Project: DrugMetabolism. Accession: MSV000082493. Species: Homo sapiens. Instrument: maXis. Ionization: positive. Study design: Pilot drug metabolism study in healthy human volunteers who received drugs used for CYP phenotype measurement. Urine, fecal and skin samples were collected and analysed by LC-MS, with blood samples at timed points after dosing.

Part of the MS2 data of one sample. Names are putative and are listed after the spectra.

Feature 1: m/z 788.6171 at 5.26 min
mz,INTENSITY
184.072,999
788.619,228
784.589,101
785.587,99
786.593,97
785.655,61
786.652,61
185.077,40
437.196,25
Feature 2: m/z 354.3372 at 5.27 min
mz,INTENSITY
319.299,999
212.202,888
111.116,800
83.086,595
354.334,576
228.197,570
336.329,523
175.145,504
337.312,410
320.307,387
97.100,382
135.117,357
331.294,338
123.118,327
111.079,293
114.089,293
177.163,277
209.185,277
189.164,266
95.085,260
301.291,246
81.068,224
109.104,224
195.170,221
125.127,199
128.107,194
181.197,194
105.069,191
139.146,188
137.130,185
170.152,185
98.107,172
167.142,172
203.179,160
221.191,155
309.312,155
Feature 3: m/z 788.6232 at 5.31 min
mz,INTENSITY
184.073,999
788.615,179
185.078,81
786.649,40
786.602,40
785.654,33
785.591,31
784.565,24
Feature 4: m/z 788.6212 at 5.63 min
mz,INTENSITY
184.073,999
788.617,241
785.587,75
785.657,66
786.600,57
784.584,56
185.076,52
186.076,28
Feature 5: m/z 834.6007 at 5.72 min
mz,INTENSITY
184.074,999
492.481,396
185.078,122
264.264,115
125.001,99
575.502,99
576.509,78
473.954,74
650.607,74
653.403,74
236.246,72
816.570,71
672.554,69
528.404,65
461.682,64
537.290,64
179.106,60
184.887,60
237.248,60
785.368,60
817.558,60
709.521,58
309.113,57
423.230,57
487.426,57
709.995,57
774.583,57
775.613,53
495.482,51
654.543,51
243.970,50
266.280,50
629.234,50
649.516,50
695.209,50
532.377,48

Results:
1 (788.6171): phosphatidylcholine; PC 36:1; C44H86NO8P; [M+H]+.
2 (354.3372): C22H44NO2+; most likely C22H43NO2 as [M+H]+. No structure assigned.
Chance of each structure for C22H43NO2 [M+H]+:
  CCCCCCCCC1OC1CCCCCCCCCCCC(N)=O (in silico) (0.05)
  other (0.95)
3 (788.6232): C44H87NO8P+; most likely C44H86NO8P as [M+H]+. No structure assigned. Likely class: Glycerophospholipids.
4 (788.6212): C44H87NO8P+; most likely C44H86NO8P as [M+H]+. No structure assigned. Likely class: Glycerophospholipids. Confidence 0.96.
5 (834.6007): Fragments are those of a phosphatidylcholine. Mass fits PC 40:6, C48H84NO8P, as [M+H]+.
